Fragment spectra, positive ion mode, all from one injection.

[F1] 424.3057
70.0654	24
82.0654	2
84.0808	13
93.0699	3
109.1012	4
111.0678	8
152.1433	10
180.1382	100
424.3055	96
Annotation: Tentative composition C24H42NO5+. Another ion of the same compound would help confirm this. (p = 0.65). It comes off at 9.2 min.
Assigned peaks: m/z 70.0654 C4H8N+ | m/z 84.0808 C5H10N+ | m/z 152.1433 C10H18N+ | m/z 180.1382 C11H18NO+ | m/z 424.3055 precursor

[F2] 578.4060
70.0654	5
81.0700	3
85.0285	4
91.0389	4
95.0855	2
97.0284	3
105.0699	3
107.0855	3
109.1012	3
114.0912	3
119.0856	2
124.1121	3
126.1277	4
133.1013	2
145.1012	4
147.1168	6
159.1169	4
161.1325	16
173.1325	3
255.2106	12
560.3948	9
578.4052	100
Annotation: Ion formula C33H56NO7+; adduct and structure open. (p = 0.98). It comes off at 9.2 min.
Assigned peaks: m/z 70.0654 C4H8N+ | m/z 81.0700 C6H9+ | m/z 85.0285 C4H5O2+ | m/z 91.0389 C3H7O3+ | m/z 95.0855 C7H11+ | m/z 97.0284 C5H5O2+ | m/z 105.0699 C8H9+ | m/z 107.0855 C8H11+ | m/z 109.1012 C8H13+ | m/z 114.0912 C6H12NO+ | m/z 119.0856 C9H11+ | m/z 124.1121 C8H14N+ | m/z 126.1277 C8H16N+ | m/z 133.1013 C10H13+ | m/z 145.1012 C11H13+ | m/z 147.1168 C11H15+ | m/z 159.1169 C12H15+ | m/z 161.1325 C12H17+ | m/z 173.1325 C13H17+ | m/z 255.2106 C19H27+ | m/z 560.3948 C33H54NO6+ loss of H2O | m/z 578.4052 precursor

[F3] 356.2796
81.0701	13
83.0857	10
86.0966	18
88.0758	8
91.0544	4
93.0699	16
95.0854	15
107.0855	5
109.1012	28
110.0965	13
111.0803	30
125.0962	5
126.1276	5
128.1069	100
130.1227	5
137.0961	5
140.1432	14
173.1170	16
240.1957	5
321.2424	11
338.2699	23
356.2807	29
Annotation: Ion formula C20H38NO4+; adduct and structure open. (p = 1.00). It comes off at 9.3 min.
Assigned peaks: m/z 81.0701 C6H9+ | m/z 83.0857 C6H11+ | m/z 86.0966 C5H12N+ | m/z 88.0758 C4H10NO+ | m/z 91.0544 C7H7+ | m/z 93.0699 C7H9+ | m/z 95.0854 C7H11+ | m/z 107.0855 C8H11+ | m/z 109.1012 C8H13+ | m/z 110.0965 C7H12N+ | m/z 111.0803 C7H11O+ | m/z 125.0962 C8H13O+ | m/z 126.1276 C8H16N+ | m/z 128.1069 C7H14NO+ | m/z 130.1227 C7H16NO+ | m/z 137.0961 C9H13O+ | m/z 140.1432 C9H18N+ | m/z 173.1170 C9H17O3+ loss of C11H21NO | m/z 240.1957 C14H26NO2+ loss of C6H12O2 | m/z 321.2424 C20H33O3+ loss of H2O + NH3 | m/z 338.2699 C20H36NO3+ loss of H2O | m/z 356.2807 precursor

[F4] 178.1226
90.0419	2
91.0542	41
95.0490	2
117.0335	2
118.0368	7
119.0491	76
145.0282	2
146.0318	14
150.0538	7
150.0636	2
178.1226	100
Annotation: Ion formula C11H16NO+; adduct and structure open. (p = 1.00). It comes off at 9.3 min.
Assigned peaks: m/z 91.0542 C7H7+ loss of C4H9NO | m/z 119.0491 C8H7O+ loss of C3H9N | m/z 178.1226 precursor
Possible structures for C11H16NO [M]+ (probability): [(E)-2-(4-hydroxyphenyl)ethenyl]-trimethylazanium, C[N+](C)(C)C=Cc1ccc(O)cc1 0.12 | trimethyl(phenacyl)azanium, C[N+](C)(C)CC(=O)c1ccccc1 0.10 | trimethyl-(4-methylbenzoyl)azanium, Cc1ccc(C(=O)[N+](C)(C)C)cc1 0.06 | (2-formylphenyl)methyl-trimethylazanium, C[N+](C)(C)Cc1ccccc1C=O 0.05 | not listed 0.67

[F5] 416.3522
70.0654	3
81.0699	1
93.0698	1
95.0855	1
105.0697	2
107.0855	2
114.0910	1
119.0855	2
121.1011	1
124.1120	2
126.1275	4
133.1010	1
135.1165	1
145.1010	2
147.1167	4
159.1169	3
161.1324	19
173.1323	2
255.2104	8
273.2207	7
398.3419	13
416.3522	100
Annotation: Neutral formula C27H45NO2 ([M+H]+); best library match Tomatidine, SMILES CC1CCC2(NC1)OC1CC3C4CCC5CC(O)CCC5(C)C4CCC3(C)C1C2C. It comes off at 9.4 min.
Assigned peaks: m/z 70.0654 C4H8N+ | m/z 81.0699 C6H9+ | m/z 93.0698 C7H9+ | m/z 95.0855 C7H11+ | m/z 105.0697 C8H9+ | m/z 107.0855 C8H11+ | m/z 114.0910 C6H12NO+ | m/z 119.0855 C9H11+ | m/z 121.1011 C9H13+ | m/z 124.1120 C8H14N+ | m/z 126.1275 C8H16N+ | m/z 133.1010 C10H13+ | m/z 135.1165 C10H15+ | m/z 145.1010 C11H13+ | m/z 147.1167 C11H15+ | m/z 159.1169 C12H15+ | m/z 161.1324 C12H17+ | m/z 173.1323 C13H17+ | m/z 255.2104 C19H27+ loss of C8H19NO2 | m/z 273.2207 C19H29O+ loss of C8H17NO | m/z 398.3419 C27H44NO+ loss of H2O | m/z 416.3522 precursor

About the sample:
Source: Solanum lycopersicum
MS platform: Q Exactive
Extract: methanol-water (1:1)
Time: 1 days post planting
Method: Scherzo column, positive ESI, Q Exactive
Material: Seedling
Dataset: Tomato Endophyte Positive Mode
